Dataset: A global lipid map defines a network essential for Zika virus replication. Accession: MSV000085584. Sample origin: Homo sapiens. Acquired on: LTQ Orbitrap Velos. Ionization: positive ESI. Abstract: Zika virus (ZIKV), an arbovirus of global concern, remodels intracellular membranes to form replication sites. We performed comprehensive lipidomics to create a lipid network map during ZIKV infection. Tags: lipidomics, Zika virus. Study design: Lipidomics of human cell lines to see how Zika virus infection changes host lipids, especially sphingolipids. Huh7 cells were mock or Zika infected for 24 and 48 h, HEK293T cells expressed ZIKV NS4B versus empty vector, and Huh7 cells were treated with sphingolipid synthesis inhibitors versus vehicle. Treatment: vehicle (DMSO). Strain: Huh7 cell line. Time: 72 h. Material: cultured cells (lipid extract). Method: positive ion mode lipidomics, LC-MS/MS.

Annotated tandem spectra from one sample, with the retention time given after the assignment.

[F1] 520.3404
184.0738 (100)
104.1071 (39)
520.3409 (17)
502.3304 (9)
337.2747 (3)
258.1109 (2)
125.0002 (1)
Level 3: LPC 18:2 | C26H50NO7P | [M+H]+. tR 423 s.
Fragment ions: 104.1071 C5H14NO+ | 184.0738 C5H15NO4P+ | 502.3304 C26H49NO6P+ (H2O lost) | 520.3409 precursor

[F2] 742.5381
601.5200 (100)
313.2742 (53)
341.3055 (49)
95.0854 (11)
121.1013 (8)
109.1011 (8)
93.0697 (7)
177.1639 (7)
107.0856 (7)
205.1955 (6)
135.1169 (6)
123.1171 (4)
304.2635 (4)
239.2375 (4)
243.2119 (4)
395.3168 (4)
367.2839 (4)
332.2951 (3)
Level 3: PE 36:3 | C41H76NO8P | [M+H]+. tR 1267 s.
Fragment ions: 93.0697 C7H9+ | 95.0854 C7H11+ | 107.0856 C8H11+ | 109.1011 C8H13+ | 121.1013 C9H13+ | 123.1171 C9H15+ | 135.1169 C10H15+ | 177.1639 C13H21+ | 205.1955 C15H25+ | 313.2742 C19H37O3+ | 341.3055 C21H41O3+ | 601.5200 C39H69O4+

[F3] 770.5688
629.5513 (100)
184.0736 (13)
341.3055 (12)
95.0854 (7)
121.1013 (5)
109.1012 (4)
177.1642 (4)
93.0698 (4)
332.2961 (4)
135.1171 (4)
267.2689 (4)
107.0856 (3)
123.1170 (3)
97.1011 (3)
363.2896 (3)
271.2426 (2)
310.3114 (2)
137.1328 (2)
The ion is C43H81NO8P+. tR 1334 s.
Fragment ions: 93.0698 C7H9+ | 95.0854 C7H11+ | 109.1012 C8H13+ | 121.1013 C9H13+ | 177.1642 C13H21+ | 184.0736 C5H15NO4P+ | 332.2961 C22H38NO+ | 341.3055 C21H41O3+ | 629.5513 C41H73O4+

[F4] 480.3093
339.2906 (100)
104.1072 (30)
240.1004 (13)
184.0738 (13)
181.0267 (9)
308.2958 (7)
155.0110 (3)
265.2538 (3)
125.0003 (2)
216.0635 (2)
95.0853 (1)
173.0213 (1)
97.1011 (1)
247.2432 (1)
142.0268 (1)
The ion is C23H47NO7P+. tR 493 s.
Fragment ions: 104.1072 C5H14NO+ | 181.0267 C5H10O5P+ | 184.0738 C5H15NO4P+ | 240.1004 C8H19NO5P+ | 308.2958 C20H38NO+ | 339.2906 C21H39O3+

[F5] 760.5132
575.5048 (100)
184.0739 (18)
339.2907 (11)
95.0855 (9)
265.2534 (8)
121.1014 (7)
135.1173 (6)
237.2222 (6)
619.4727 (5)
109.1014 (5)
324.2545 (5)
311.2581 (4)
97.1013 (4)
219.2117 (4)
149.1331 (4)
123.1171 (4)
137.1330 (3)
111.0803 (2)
Lipid: PS 34:2 (C40H74NO10P, [M+H]+). Only the total of carbons and double bonds is known. tR 951 s.
Fragment ions: 95.0855 C7H11+ | 97.1013 C7H13+ | 109.1014 C8H13+ | 121.1014 C9H13+ | 135.1173 C10H15+ | 219.2117 C16H27+ | 237.2222 C16H29O+ | 265.2534 C18H33O+ | 311.2581 C19H35O3+ | 324.2545 C19H34NO3+ | 339.2907 C21H39O3+ | 575.5048 C37H67O4+ | 619.4727 C34H68O7P+

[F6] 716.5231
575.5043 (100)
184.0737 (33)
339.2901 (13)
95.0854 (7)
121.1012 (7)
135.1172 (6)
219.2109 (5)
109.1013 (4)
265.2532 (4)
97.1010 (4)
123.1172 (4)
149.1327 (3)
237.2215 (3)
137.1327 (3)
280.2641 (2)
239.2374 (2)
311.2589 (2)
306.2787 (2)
The ion is C39H75NO8P+. Class: Glycerophospholipids. tR 1197 s.
Fragment ions: 95.0854 C7H11+ | 109.1013 C8H13+ | 121.1012 C9H13+ | 135.1172 C10H15+ | 184.0737 C5H15NO4P+ | 219.2109 C16H27+ | 265.2532 C18H33O+ | 339.2901 C21H39O3+ | 575.5043 C37H67O4+

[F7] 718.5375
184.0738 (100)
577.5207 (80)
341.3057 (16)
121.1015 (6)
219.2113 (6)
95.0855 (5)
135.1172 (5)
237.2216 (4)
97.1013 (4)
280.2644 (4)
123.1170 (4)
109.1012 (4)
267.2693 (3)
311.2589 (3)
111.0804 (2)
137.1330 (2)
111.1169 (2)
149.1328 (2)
The ion is C39H77NO8P+. tR 1296 s.
Fragment ions: 95.0855 C7H11+ | 121.1015 C9H13+ | 135.1172 C10H15+ | 184.0738 C5H15NO4P+ | 219.2113 C16H27+ | 237.2216 C16H29O+ | 341.3057 C21H41O3+ | 577.5207 C37H69O4+

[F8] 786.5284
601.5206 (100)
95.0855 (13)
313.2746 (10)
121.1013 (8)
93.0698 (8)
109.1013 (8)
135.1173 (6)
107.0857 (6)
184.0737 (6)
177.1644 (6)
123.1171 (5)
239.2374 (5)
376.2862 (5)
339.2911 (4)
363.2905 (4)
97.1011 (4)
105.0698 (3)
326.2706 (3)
Lipid: PS 36:3 (C42H76NO10P, [M+H]+). tR 1009 s.
Fragment ions: 93.0698 C7H9+ | 95.0855 C7H11+ | 107.0857 C8H11+ | 109.1013 C8H13+ | 121.1013 C9H13+ | 123.1171 C9H15+ | 135.1173 C10H15+ | 177.1644 C13H21+ | 239.2374 C16H31O+ | 313.2746 C19H37O3+ | 339.2911 C21H39O3+ | 376.2862 C23H38NO3+ | 601.5206 C39H69O4+

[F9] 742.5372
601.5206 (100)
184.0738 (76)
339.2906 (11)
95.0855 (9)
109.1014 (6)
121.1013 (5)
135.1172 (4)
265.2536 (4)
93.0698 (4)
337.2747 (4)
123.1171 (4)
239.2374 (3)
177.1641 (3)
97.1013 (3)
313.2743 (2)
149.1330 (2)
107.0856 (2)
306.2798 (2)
The ion is C41H77NO8P+. tR 1232 s.
Fragment ions: 95.0855 C7H11+ | 109.1014 C8H13+ | 121.1013 C9H13+ | 135.1172 C10H15+ | 184.0738 C5H15NO4P+ | 265.2536 C18H33O+ | 339.2906 C21H39O3+ | 601.5206 C39H69O4+

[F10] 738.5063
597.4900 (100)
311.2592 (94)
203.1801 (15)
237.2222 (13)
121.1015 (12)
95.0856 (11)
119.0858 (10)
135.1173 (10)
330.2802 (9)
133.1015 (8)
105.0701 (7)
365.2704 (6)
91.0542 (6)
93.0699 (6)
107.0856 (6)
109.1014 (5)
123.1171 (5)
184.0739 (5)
PE 36:5, C41H72NO8P, [M+H]+; phosphatidylethanolamine by its class-specific fragments. tR 1067 s.
Fragment ions: 91.0542 C7H7+ | 93.0699 C7H9+ | 95.0856 C7H11+ | 105.0701 C8H9+ | 107.0856 C8H11+ | 109.1014 C8H13+ | 119.0858 C9H11+ | 121.1015 C9H13+ | 123.1171 C9H15+ | 133.1015 C10H13+ | 135.1173 C10H15+ | 203.1801 C15H23+ | 237.2222 C16H29O+ | 311.2592 C19H35O3+ | 330.2802 C22H36NO+ | 365.2704 C22H37O4+ | 597.4900 C39H65O4+

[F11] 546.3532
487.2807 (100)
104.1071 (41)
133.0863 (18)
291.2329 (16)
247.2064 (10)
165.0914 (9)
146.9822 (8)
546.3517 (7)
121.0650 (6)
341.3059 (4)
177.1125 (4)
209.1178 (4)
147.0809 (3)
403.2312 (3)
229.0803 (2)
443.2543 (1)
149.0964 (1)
C26H54NO7P, [M+Na]+: LPC 18:0 or an isomer (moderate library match). tR 577 s.
Fragment ions: 104.1071 C5H14NO+ | 146.9822 C2H5NaO4P+ | 341.3059 C21H41O3+ | 443.2543 C21H41NaO6P+ | 487.2807 C23H45NaO7P+ (C3H9N lost) | 546.3517 precursor

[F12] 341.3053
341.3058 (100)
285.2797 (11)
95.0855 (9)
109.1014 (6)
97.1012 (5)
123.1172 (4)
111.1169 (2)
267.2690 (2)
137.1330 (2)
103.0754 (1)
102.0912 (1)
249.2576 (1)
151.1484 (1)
The ion is C21H41O3+. Class: Glycerolipids. tR 730 s.
Fragment ions: 95.0855 C7H11+ | 97.1012 C7H13+ | 103.0754 C5H11O2+ | 109.1014 C8H13+ | 111.1169 C8H15+ | 123.1172 C9H15+ | 137.1330 C10H17+ | 151.1484 C11H19+ | 249.2576 C18H33+ (C3H8O3 lost) | 267.2690 C18H35O+ (C3H6O2 lost) | 285.2797 C18H37O2+ (C3H4O lost) | 341.3058 precursor

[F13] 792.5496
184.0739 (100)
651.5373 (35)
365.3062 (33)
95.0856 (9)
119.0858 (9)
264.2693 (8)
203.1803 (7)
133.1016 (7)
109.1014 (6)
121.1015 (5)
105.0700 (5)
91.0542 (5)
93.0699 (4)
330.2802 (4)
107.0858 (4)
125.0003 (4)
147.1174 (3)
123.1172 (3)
Level 4: C45H79NO8P+. tR 1219 s.
Fragment ions: 91.0542 C7H7+ | 93.0699 C7H9+ | 95.0856 C7H11+ | 105.0700 C8H9+ | 109.1014 C8H13+ | 119.0858 C9H11+ | 121.1015 C9H13+ | 133.1016 C10H13+ | 184.0739 C5H15NO4P+ | 203.1803 C15H23+ | 264.2693 C18H34N+ | 330.2802 C22H36NO+ | 365.3062 C23H41O3+ | 651.5373 C43H71O4+

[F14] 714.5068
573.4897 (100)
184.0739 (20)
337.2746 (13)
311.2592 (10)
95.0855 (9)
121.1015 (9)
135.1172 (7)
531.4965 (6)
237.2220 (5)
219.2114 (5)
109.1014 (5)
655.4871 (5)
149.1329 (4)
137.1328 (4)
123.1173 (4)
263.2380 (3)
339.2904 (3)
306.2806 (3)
The ion is C39H73NO8P+. tR 1110 s.
Fragment ions: 95.0855 C7H11+ | 109.1014 C8H13+ | 121.1015 C9H13+ | 135.1172 C10H15+ | 137.1328 C10H17+ | 149.1329 C11H17+ | 184.0739 C5H15NO4P+ | 219.2114 C16H27+ | 237.2220 C16H29O+ | 311.2592 C19H35O3+ | 337.2746 C21H37O3+ | 573.4897 C37H65O4+

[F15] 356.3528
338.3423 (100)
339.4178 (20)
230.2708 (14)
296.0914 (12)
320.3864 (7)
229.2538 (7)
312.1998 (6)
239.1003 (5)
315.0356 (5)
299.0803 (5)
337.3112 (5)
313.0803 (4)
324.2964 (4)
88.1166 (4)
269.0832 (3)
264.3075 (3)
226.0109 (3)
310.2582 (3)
The ion is C22H46NO2+. tR 516 s.
Fragment ions: 229.2538 C15H33O+ | 338.3423 C22H44NO+ (H2O lost)

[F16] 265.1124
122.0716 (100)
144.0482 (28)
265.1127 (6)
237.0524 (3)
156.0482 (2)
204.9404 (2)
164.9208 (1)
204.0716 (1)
The ion is C12H17N4OS+. tR 180 s.
Fragment ions: 122.0716 C6H8N3+ | 144.0482 C6H10NOS+ | 265.1127 precursor

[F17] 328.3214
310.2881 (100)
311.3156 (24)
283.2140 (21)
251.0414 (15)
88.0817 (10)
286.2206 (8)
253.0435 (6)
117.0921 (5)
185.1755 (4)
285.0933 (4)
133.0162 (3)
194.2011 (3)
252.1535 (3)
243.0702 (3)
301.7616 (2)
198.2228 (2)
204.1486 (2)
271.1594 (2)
The ion is C20H42NO2+. tR 520 s.
Fragment ions: 117.0921 C6H13O2+
